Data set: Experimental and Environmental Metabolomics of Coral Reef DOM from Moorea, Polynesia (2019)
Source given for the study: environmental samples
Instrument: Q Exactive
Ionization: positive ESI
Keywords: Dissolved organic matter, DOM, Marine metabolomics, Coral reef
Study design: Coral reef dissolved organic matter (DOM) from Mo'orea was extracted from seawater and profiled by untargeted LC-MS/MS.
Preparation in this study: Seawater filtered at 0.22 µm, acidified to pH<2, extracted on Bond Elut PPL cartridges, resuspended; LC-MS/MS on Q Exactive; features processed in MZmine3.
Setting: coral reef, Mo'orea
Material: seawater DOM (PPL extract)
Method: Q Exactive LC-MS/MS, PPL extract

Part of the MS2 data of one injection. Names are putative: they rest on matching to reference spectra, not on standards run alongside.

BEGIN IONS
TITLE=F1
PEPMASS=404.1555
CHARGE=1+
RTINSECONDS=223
369.1194 100 C17H21O9+ (loss of H2O + NH3)
323.1138 87 C16H19O7+ (loss of CH7NO3)
351.1085 86 C17H19O8+ (loss of 2 H2O + NH3)
305.1035 63
351.1457 56
333.1350 42
87.0442 40 C4H7O2+
341.1244 40 C16H21O8+ (loss of CH5NO2)
277.1083 39
369.1564 37
305.1395 36
333.0979 35 C17H17O7+ (loss of H9NO3)
259.0979 33
287.1292 29
263.0927 28
323.1498 27
291.0876 27
287.0930 26
END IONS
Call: Likely formula C17H22O10 ([M+NH4]+, ion C17H26NO10+). Confidence 0.94.

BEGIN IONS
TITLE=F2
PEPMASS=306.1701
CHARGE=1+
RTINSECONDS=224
306.1706 100 precursor
274.1443 15 C16H20NO3+ (loss of CH4O)
288.1601 13 C17H22NO3+ (loss of H2O)
96.0808 9 C6H10N+
253.1075 9
271.1179 8
256.1338 8 C16H18NO2+ (loss of CH6O2)
228.1385 6 C15H18NO+ (loss of C2H6O3)
288.1249 5
260.1654 4 C16H22NO2+ (loss of CH2O2)
225.1120 4 C12H17O4+ (loss of C5H7N)
271.0819 4
225.0764 4
207.1019 3 C12H15O3+ (loss of C5H9NO)
97.0649 3 C6H9O+
243.1233 3
193.0862 3 C11H13O3+
235.0970 3 C13H15O4+ (loss of C4H9N)
END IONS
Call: Likely formula C17H23NO4 ([M+H]+, ion C17H24NO4+). Confidence 0.87.

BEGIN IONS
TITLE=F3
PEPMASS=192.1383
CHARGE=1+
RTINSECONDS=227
119.0492 100 C8H7O+ (loss of C4H11N)
192.1383 85 precursor
102.0550 7
100.0757 6 C5H10NO+ (loss of C7H8)
109.0648 3
91.0542 3
174.0909 1
END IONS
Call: Composition C12H18NO+; not identified further. Class: Benzene and substituted derivatives. Confidence 1.00.

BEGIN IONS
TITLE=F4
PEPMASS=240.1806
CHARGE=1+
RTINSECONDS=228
103.0754 100 C5H11O2+ (*CCOCCOC)
147.1016 17 C7H15O3+ (*CCOCCOCCOC)
223.1542 14 C10H23O5+ (loss of NH3)
89.0598 3
222.1122 3
208.0605 3
133.0860 3
84.0809 2
223.0963 1
END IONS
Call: Tetraglyme, COCCOCCOCCOCCOC; C10H22O5, [M+NH4]+. No standard was run. Class: Organooxygen compounds. Confidence 0.97.
Candidates for C10H22O5 [M+NH4]+, with the chance of each: Tetraglyme, COCCOCCOCCOCCOC, p=0.97; not listed, p=0.03

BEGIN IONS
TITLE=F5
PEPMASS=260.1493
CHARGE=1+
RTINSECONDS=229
114.0914 100 C6H12NO+
179.1068 8 C11H15O2+ (loss of CH7NO3)
214.1439 8 C11H20NO3+ (loss of CH2O2)
242.1381 7 C12H20NO4+ (loss of H2O)
225.1122 6 C12H17O4+ (loss of H2O + NH3)
207.1019 5 C12H15O3+ (loss of 2 H2O + NH3)
243.1232 4 C12H19O5+ (loss of NH3)
225.0766 4
224.1282 3
96.0808 3
185.0811 3
243.0866 3
165.0912 3
111.0441 2
161.0963 2
179.0708 2
228.1426 2
167.0704 2
END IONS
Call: Likely formula C12H21NO5 ([M+H]+, ion C12H22NO5+). Confidence 0.98.
Candidates for C12H21NO5 [M+H]+, with the chance of each: 6-(5-carboxypentylamino)-6-oxohexanoic acid, O=C(O)CCCCCNC(=O)CCCCC(=O)O, p=0.18; not listed, p=0.82

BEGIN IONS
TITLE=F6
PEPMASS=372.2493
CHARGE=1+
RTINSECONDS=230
210.1489 100 C12H20NO2+
114.0914 47 C6H12NO+
337.2125 29 C18H29N2O4+ (loss of H2O + NH3)
182.1540 26 C11H20NO+
228.1596 21 C12H22NO3+
337.1284 20
372.2497 19 precursor
128.0706 16 C6H10NO2+
100.1121 16 C6H14N+
355.2226 15 C18H31N2O5+ (loss of NH3)
354.2386 14 C18H32N3O4+ (loss of H2O)
319.1178 14
227.1755 12 C12H23N2O2+
291.1229 11
355.1392 11
245.1860 10 C12H25N2O3+
111.0441 10 C6H7O2+
273.1124 9
END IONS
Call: Likely formula C18H33N3O5 ([M+H]+, ion C18H34N3O5+). Confidence 0.78.

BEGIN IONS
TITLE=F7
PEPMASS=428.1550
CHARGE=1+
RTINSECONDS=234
393.1176 100 C19H21O9+ (loss of H2O + NH3)
393.1560 89
375.1451 75
347.1127 70 C18H19O7+ (loss of CH7NO3)
375.1066 63 C19H19O8+ (loss of 2 H2O + NH3)
411.1290 61 C19H23O10+ (loss of NH3)
329.1389 60
347.1498 56
365.1235 55 C18H21O8+ (loss of CH5NO2)
329.1019 44 C18H17O6+ (loss of CH9NO4)
357.1336 43
319.1180 39 C17H19O6+
301.1075 39 C17H17O5+
311.1281 29
301.1437 28 C18H21O4+
411.1708 28
283.1329 27 C18H19O3+
257.1174 26 C16H17O3+
END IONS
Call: Likely formula C19H22O10 ([M+NH4]+, ion C19H26NO10+). Confidence 0.91.

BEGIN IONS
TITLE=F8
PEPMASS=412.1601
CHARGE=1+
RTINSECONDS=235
377.1237 100 C19H21O8+ (loss of H2O + NH3)
395.1351 71 C19H23O9+ (loss of NH3)
331.1179 58 C18H19O6+ (loss of CH7NO3)
377.1617 56
359.1125 55 C19H19O7+ (loss of 2 H2O + NH3)
349.1293 46 C18H21O7+ (loss of CH5NO2)
331.1548 43
359.1504 42
313.1074 33 C18H17O5+ (loss of CH9NO4)
313.1442 32
285.1125 30 C17H17O4+
394.1491 27 C19H24NO8+ (loss of H2O)
412.1599 26 precursor
341.1390 24
395.1749 22
303.1233 22 C17H19O5+
241.1224 18 C16H17O2+
287.1281 17 C17H19O4+
END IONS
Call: Composition C19H26NO9+; not identified further. Confidence 0.99.

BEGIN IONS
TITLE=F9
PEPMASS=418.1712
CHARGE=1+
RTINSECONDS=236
383.1338 100 C18H23O9+ (loss of H2O + NH3)
365.1231 99 C18H21O8+ (loss of 2 H2O + NH3)
337.1282 79 C17H21O7+ (loss of CH7NO3)
319.1178 70 C17H19O6+ (loss of CH9NO4)
347.1125 53 C18H19O7+ (loss of H9NO3)
291.1228 43 C16H19O5+
273.1124 42 C16H17O4+
301.1072 40 C17H17O5+
201.1122 37 C10H17O4+
355.1388 36 C17H23O8+ (loss of CH5NO2)
365.1613 33
305.1022 33 C16H17O6+
141.0910 31 C8H13O2+
323.1128 31 C16H19O7+ (loss of C2H9NO3)
277.1075 30 C15H17O5+
231.1016 29
347.1498 29
111.0441 28 C6H7O2+
END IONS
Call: Likely formula C18H24O10 ([M+NH4]+, ion C18H28NO10+). Confidence 0.95.

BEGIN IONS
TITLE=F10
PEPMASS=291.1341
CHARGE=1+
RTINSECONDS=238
291.1350 100 precursor
245.1292 53 C14H17N2O2+ (loss of CH2O2)
124.0758 30 C7H10NO+
273.1242 25 C15H17N2O3+ (loss of H2O)
133.1013 16 C10H13+
246.1126 13 C14H16NO3+ (loss of CH3NO)
274.1076 13 C15H16NO4+ (loss of NH3)
228.1024 8 C14H14NO2+ (loss of CH5NO2)
122.0602 6 C7H8NO+
202.1231 6 C13H16NO+ (loss of C2H3NO3)
136.0758 5 C8H10NO+
230.1196 5
247.1449 4 C14H19N2O2+ (loss of CO2)
159.1168 4 C12H15+
170.0900 4
200.1072 4 C13H14NO+ (loss of C2H5NO3)
109.0650 4 C7H9O+
157.1017 4 C12H13+
END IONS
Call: Composition C15H19N2O4+; not identified further. Confidence 0.99.

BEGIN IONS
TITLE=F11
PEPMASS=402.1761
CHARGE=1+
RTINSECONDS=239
367.1391 100 C18H23O8+ (loss of H2O + NH3)
349.1283 96 C18H21O7+ (loss of 2 H2O + NH3)
321.1335 75 C17H21O6+ (loss of CH7NO3)
89.0598 71 C4H9O2+
303.1229 61 C17H19O5+ (loss of CH9NO4)
367.1016 59
331.1178 53 C18H19O6+ (loss of H9NO3)
133.0859 42 C6H13O3+
321.0967 42 C16H17O7+ (loss of C2H11NO2)
275.1278 38 C16H19O4+
339.1072 36 C16H19O8+ (loss of C2H9NO)
339.1443 36 C17H23O7+ (loss of CH5NO2)
349.0912 35
385.1496 34 C18H25O9+ (loss of NH3)
285.1125 33 C17H17O4+
261.1124 31 C15H17O4+
257.1173 31 C16H17O3+
275.0919 27 C15H15O5+
END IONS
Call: Likely formula C18H24O9 ([M+NH4]+, ion C18H28NO9+). Confidence 1.00.

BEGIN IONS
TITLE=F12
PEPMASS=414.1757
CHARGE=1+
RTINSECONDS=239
379.1395 100 C19H23O8+ (loss of H2O + NH3)
361.1285 81 C19H21O7+ (loss of 2 H2O + NH3)
333.1336 68 C18H21O6+ (loss of CH7NO3)
315.1228 50 C18H19O5+ (loss of CH9NO4)
397.1504 49 C19H25O9+ (loss of NH3)
379.1008 40
287.1280 39 C17H19O4+
351.1447 35 C18H23O7+ (loss of CH5NO2)
343.1178 35 C19H19O6+ (loss of H9NO3)
333.0968 28 C17H17O7+ (loss of C2H11NO2)
273.1125 26 C16H17O4+
101.0597 26 C5H9O2+
361.1661 25
269.1176 23 C17H17O3+
297.1122 23 C18H17O4+
301.1074 22 C17H17O5+
351.1073 22 C17H19O8+ (loss of C2H9NO)
414.1779 22 precursor
END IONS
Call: Likely formula C19H24O9 ([M+NH4]+, ion C19H28NO9+). Confidence 0.98.

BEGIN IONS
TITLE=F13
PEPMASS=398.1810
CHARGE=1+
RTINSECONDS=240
363.1451 100 C19H23O7+ (loss of H2O + NH3)
345.1338 71 C19H21O6+ (loss of 2 H2O + NH3)
381.1562 66
363.1071 59
317.1388 55 C18H21O5+ (loss of CH7NO3)
299.1281 46 C18H19O4+ (loss of CH9NO4)
381.1176 40
317.1024 37 C17H17O6+ (loss of C2H11NO2)
335.1129 36 C17H19O7+ (loss of C2H9NO)
398.1837 34 precursor
345.0965 33
271.1331 29 C17H19O3+
380.1350 27
335.1503 27
327.1228 26 C19H19O5+ (loss of H9NO3)
289.1077 22 C16H17O5+
271.0970 21 C16H15O4+
257.1175 20 C16H17O3+
END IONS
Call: Likely formula C19H24O8 ([M+NH4]+, ion C19H28NO8+). Confidence 0.99.

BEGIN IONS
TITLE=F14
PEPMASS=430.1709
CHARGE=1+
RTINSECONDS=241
395.1340 100 C19H23O9+ (loss of H2O + NH3)
377.1233 80 C19H21O8+ (loss of 2 H2O + NH3)
349.1284 72 C18H21O7+ (loss of CH7NO3)
331.1177 54 C18H19O6+ (loss of CH9NO4)
303.1231 38 C17H19O5+
367.1393 37 C18H23O8+ (loss of CH5NO2)
413.1439 36 C19H25O10+ (loss of NH3)
359.1122 35 C19H19O7+ (loss of H9NO3)
377.1612 34
99.0442 28 C5H7O2+
359.1500 27
285.1125 27 C17H17O4+
331.1549 27
313.1072 26 C18H17O5+
289.1073 24 C16H17O5+
335.1130 24 C17H19O7+ (loss of C2H9NO3)
313.1438 22
321.1335 22 C17H21O6+
END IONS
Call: Likely formula C19H24O10 ([M+NH4]+, ion C19H28NO10+). Confidence 0.98.

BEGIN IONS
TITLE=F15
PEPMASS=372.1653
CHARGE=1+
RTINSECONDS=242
117.0547 100 C5H9O3+
100.1121 86
210.1490 69 C12H20NO2+
337.1305 51
319.1196 35
89.0598 32 C4H9O2+
114.0914 32
209.1650 30
291.1245 29
355.1416 28
133.0860 25 C6H13O3+
227.1756 24
337.2147 22
273.1137 21
309.1355 19
224.1284 19 C12H18NO3+
228.1598 17 C12H22NO3+
182.1541 17 C11H20NO+
END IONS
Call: Composition C17H26NO8+; not identified further. Confidence 0.98.

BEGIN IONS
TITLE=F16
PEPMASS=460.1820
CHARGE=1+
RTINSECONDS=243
103.0391 100 C4H7O3+
407.1336 44 C20H23O9+ (loss of 2 H2O + NH3)
425.1455 40 C20H25O10+ (loss of H2O + NH3)
379.1395 33 C19H23O8+ (loss of CH7NO3)
361.1284 33 C19H21O7+ (loss of CH9NO4)
99.0442 31 C5H7O2+
89.0599 29 C4H9O2+
389.1230 23 C20H21O8+ (loss of H9NO3)
133.0859 18 C6H13O3+
343.1180 18 C19H19O6+
315.1229 17 C18H19O5+
333.1335 17 C18H21O6+
397.1500 16 C19H25O9+ (loss of CH5NO2)
319.1180 16 C17H19O6+
301.1074 16 C17H17O5+
347.1131 15 C18H19O7+
365.1238 15 C18H21O8+ (loss of C2H9NO3)
389.1615 13
END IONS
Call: Likely formula C20H26O11 ([M+NH4]+, ion C20H30NO11+). Confidence 0.92.

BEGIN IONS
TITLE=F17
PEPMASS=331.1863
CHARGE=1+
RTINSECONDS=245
182.1177 100 C10H16NO2+
100.0394 62 C4H6NO2+
281.1499 55 C14H21N2O4+ (loss of CH6O2)
299.1606 35 C14H23N2O5+ (loss of CH4O)
313.1765 31 C15H25N2O5+ (loss of H2O)
115.0390 19 C5H7O3+
83.0857 19 C6H11+
199.1442 17 C10H19N2O2+
182.0821 16 C9H12NO3+
200.1282 15 C10H18NO3+
100.1121 13 C6H14N+
178.0862 12 C10H12NO2+
86.0602 8 C4H8NO+
231.1707 8 C11H23N2O3+
228.1232 8 C11H18NO4+
214.1439 6 C11H20NO3+
150.0913 6 C9H12NO+
101.0598 5 C5H9O2+
END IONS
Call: Likely formula C15H26N2O6 ([M+H]+, ion C15H27N2O6+). Confidence 0.99.

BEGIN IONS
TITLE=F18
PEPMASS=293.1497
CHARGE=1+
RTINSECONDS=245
293.1501 100 precursor
124.0758 40 C7H10NO+
275.1383 16 C15H19N2O3+ (loss of H2O)
152.0707 13 C8H10NO2+
248.1286 13 C14H18NO3+ (loss of CH3NO)
122.0601 12 C7H8NO+
276.1230 9 C15H18NO4+ (loss of NH3)
247.1433 6 C14H19N2O2+ (loss of CH2O2)
187.1118 6 C13H15O+
230.1175 5 C14H16NO2+ (loss of CH5NO2)
250.9678 5
159.1171 5 C12H15+
170.0808 5 C8H12NO3+
145.1013 4 C11H13+
261.1239 4 C14H17N2O3+ (loss of CH4O)
229.1217 4
204.1387 4 C13H18NO+ (loss of C2H3NO3)
136.0760 4 C8H10NO+
END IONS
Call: Likely formula C15H20N2O4 ([M+H]+, ion C15H21N2O4+). Confidence 0.88.

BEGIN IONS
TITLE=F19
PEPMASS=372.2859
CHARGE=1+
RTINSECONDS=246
372.2861 100 precursor
100.1121 40 C6H14N+
117.0547 29 C5H9O3+
114.0914 19 C6H12NO+
209.1649 14 C12H21N2O+
337.1283 11
224.1282 10
89.0598 9
96.0808 8 C6H10N+
227.1756 8 C12H23N2O2+
129.0910 7 C7H13O2+
319.1177 7
206.1176 7
133.0860 6
256.1544 6 C13H22NO4+
291.1227 6
355.1388 6
242.1750 5 C13H24NO3+
END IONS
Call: Likely formula C19H37N3O4 ([M+H]+, ion C19H38N3O4+). Confidence 0.93.

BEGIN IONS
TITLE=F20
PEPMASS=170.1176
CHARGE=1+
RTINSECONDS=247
97.1012 100 C7H13+ (loss of C2H3NO2)
125.0961 92 C8H13O+ (loss of CH3NO)
107.0855 89 C8H11+ (loss of CH5NO2)
170.1177 75 precursor
83.0857 60 C6H11+ (loss of C3H5NO2)
124.1122 48 C8H14N+ (loss of CH2O2)
79.0545 44 C6H7+ (loss of C3H9NO2)
135.0804 40 C9H11O+ (loss of H2O + NH3)
142.1227 33 C8H16NO+ (loss of CO)
93.0699 20 C7H9+ (loss of C2H7NO2)
110.0681 19
81.0701 18 C6H9+ (loss of C3H7NO2)
153.0911 17 C9H13O2+ (loss of NH3)
152.1070 17 C9H14NO+ (loss of H2O)
86.0602 16 C4H8NO+ (loss of C5H8O)
100.1121 14 C6H14N+ (loss of C3H2O2)
109.1012 11 C8H13+ (loss of CH3NO2)
111.0804 8 C7H11O+ (loss of C2H5NO)
END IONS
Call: Composition C9H16NO2+; not identified further. Confidence 1.00.

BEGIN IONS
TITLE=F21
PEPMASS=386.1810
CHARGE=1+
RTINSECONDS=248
351.1448 100 C18H23O7+ (loss of H2O + NH3)
333.1336 78 C18H21O6+ (loss of 2 H2O + NH3)
351.1072 69
287.1281 60 C17H19O4+ (loss of CH9NO4)
305.1388 59 C17H21O5+ (loss of CH7NO3)
117.0547 55 C5H9O3+
305.1023 47 C16H17O6+ (loss of C2H11NO2)
369.1552 43 C18H25O8+ (loss of NH3)
323.1128 42 C16H19O7+ (loss of C2H9NO)
369.1181 38
315.1230 37 C18H19O5+ (loss of H9NO3)
333.0969 34
323.1495 31 C17H23O6+ (loss of CH5NO2)
259.1332 26 C16H19O3+
245.1177 25 C15H17O3+
277.1074 23 C15H17O5+
287.0920 23 C16H15O5+ (loss of C2H13NO3)
259.0970 22 C15H15O4+
END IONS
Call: Likely formula C18H24O8 ([M+NH4]+, ion C18H28NO8+). Confidence 0.97.

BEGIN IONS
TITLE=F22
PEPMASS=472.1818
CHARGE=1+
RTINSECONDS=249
437.1437 100 C21H25O10+ (loss of H2O + NH3)
391.1393 86 C20H23O8+ (loss of CH7NO3)
419.1292 83
373.1284 68 C20H21O7+ (loss of CH9NO4)
409.1530 45
345.1337 44 C19H21O6+
100.0757 41
210.1493 40 C12H20NO2+
401.1226 39 C21H21O8+ (loss of H9NO3)
327.1228 39 C19H19O5+
455.1572 36
401.1614 34
355.1172 34 C20H19O6+
377.1234 34 C19H21O8+ (loss of C2H9NO3)
313.1075 33 C18H17O5+
331.1183 33 C18H19O6+
211.1522 32
373.1666 30
END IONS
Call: Composition C21H30NO11+; not identified further. Confidence 0.97.

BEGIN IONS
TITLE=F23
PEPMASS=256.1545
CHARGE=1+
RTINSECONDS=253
114.0915 100 C6H12NO+
96.0808 63 C6H10N+
206.1178 38 C12H16NO2+ (loss of CH6O2)
228.1597 37 C12H22NO3+ (loss of CO)
224.1283 37 C12H18NO3+ (loss of CH4O)
129.0911 27 C7H13O2+
178.1227 18 C11H16NO+ (loss of C2H6O3)
256.1558 13 precursor
238.1083 11
210.1124 10 C11H16NO3+ (loss of C2H6O)
196.0966 8 C10H14NO3+ (loss of C3H8O)
239.1272 8 C13H19O4+ (loss of NH3)
100.0758 8 C5H10NO+
238.1445 7 C13H20NO3+ (loss of H2O)
180.1384 7 C11H18NO+ (loss of C2H4O3)
224.0945 7
221.1171 6 C13H17O3+ (loss of H2O + NH3)
97.0649 5 C6H9O+
END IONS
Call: Composition C13H22NO4+; not identified further. Confidence 0.99.

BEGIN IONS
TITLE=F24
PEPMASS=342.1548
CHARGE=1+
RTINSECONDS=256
307.1180 100 C16H19O6+ (loss of H2O + NH3)
325.1288 84 C16H21O7+ (loss of NH3)
289.1074 55 C16H17O5+ (loss of 2 H2O + NH3)
261.1125 53 C15H17O4+ (loss of CH7NO3)
279.1231 49 C15H19O5+ (loss of CH5NO2)
307.1542 35
289.1435 33
215.1070 28 C14H15O2+
99.0441 28 C5H7O2+
342.1593 28
243.1019 27 C15H15O3+ (loss of CH9NO4)
324.1455 25
233.1174 24 C14H17O3+
247.0968 21 C14H15O4+ (loss of C2H9NO3)
217.1226 19 C14H17O2+
163.1330 19 C8H19O3+
117.0547 19 C5H9O3+
325.1648 18
END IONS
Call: Composition C16H24NO7+; not identified further. Confidence 1.00.

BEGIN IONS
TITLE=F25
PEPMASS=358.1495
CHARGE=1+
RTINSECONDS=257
323.1126 100 C16H19O7+ (loss of H2O + NH3)
277.1074 58 C15H17O5+ (loss of CH7NO3)
323.1491 57
341.1233 56 C16H21O8+ (loss of NH3)
295.1178 48 C15H19O6+ (loss of CH5NO2)
305.1020 46 C16H17O6+ (loss of 2 H2O + NH3)
305.1386 46
231.1019 30 C14H15O3+
277.1432 29
259.0967 28 C15H15O4+ (loss of CH9NO4)
322.0304 28
194.1176 27 C11H16NO2+
259.1330 24
249.1124 24 C14H17O4+
287.1279 23
341.1599 23
211.9931 23
203.1066 20 C13H15O2+
END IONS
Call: Composition C16H24NO8+; not identified further. Confidence 1.00.

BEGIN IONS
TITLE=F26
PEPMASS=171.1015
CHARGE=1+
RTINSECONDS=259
111.0805 100 C7H11O+ (loss of C2H4O2)
125.0961 77 C8H13O+ (loss of CH2O2)
107.0855 35 C8H11+ (loss of CH2O2 + H2O)
93.0699 29 C7H9+ (loss of C2H6O3)
153.0910 25 C9H13O2+ (loss of H2O)
83.0857 24 C6H11+ (loss of C3H4O3)
79.0544 5 C6H7+ (loss of C3H8O3)
97.0648 4
171.1013 3 precursor
135.0804 3 C9H11O+ (loss of 2 H2O)
100.1121 3
95.0492 2
91.0542 2 C7H7+ (loss of C2H8O3)
111.0445 2
83.0492 2
129.0910 2
81.0701 2 C6H9+ (loss of C3H6O3)
109.1012 1 C8H13+ (loss of CH2O3)
END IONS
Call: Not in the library, but it fragments like 3-phenyllactic acid (O=C(O)C(O)Cc1ccccc1) offset by +4.0313 = +H4. Ion C9H15O3+, neutral C9H14O3. Likely change: four more hydrogens. Treat the relationship as a lead only.

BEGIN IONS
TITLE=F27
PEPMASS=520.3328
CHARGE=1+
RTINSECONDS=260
89.0598 100 C4H9O2+ (*CCOCCO)
133.0860 72 C6H13O3+ (*CCOCCOCCO)
177.1123 20 C8H17O4+ (*CCOCCOCCOCCO)
503.3066 12 C22H47O12+ (loss of NH3)
87.0442 10 C4H7O2+
131.0704 4 C6H11O3+
221.1386 4 C10H21O5+ (*CCOCCOCCOCCOCCO)
283.1754 2
175.0966 2 C8H15O4+
117.0910 1
459.2804 1
107.0704 1
309.1913 1
415.2542 1
END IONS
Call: undecaethylene glycol, C22H46O12, [M+NH4]+, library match (level 2). SMILES OCCOCCOCCOCCOCCOCCOCCOCCOCCOCCOCCO

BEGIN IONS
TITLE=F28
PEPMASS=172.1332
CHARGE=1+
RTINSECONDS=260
109.1012 100 C8H13+ (loss of CH5NO2)
155.1067 18 C9H15O2+ (loss of NH3)
119.0855 8 C9H11+ (loss of 2 H2O + NH3)
95.0855 7 C7H11+ (loss of C2H7NO2)
137.0961 6 C9H13O+ (loss of H2O + NH3)
81.0700 5 C6H9+ (loss of C3H9NO2)
83.0857 5 C6H11+ (loss of C3H7NO2)
111.0804 5 C7H11O+ (loss of C2H7NO)
91.0542 3
126.0994 3
112.0836 3
172.1334 3 precursor
93.0699 3
85.0649 2
108.0889 1
END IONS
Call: Likely formula C9H14O2 ([M+NH4]+, ion C9H18NO2+). Confidence 0.83.

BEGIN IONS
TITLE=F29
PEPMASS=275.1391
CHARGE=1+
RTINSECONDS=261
275.1390 100 precursor
230.1178 70 C14H16NO2+ (loss of CH3NO)
122.0601 41 C7H8NO+
204.1385 35 C13H18NO+ (loss of C2HNO2)
188.1071 24 C12H14NO+ (loss of C3H5NO2)
232.1335 18 C14H18NO2+ (loss of HNCO)
161.0962 18 C11H13O+
159.1171 15 C12H15+
202.1228 14 C13H16NO+ (loss of C2H3NO2)
187.1118 14 C13H15O+ (loss of C2H4N2O2)
190.1227 12 C12H16NO+ (loss of C3H3NO2)
136.0758 12 C8H10NO+
133.1012 12 C10H13+
94.0651 7 C6H8N+
137.0598 7 C8H9O2+
147.1168 6 C11H15+
145.1012 6 C11H13+
105.0699 6 C8H9+
END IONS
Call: Composition C15H19N2O3+; not identified further. Confidence 1.00.
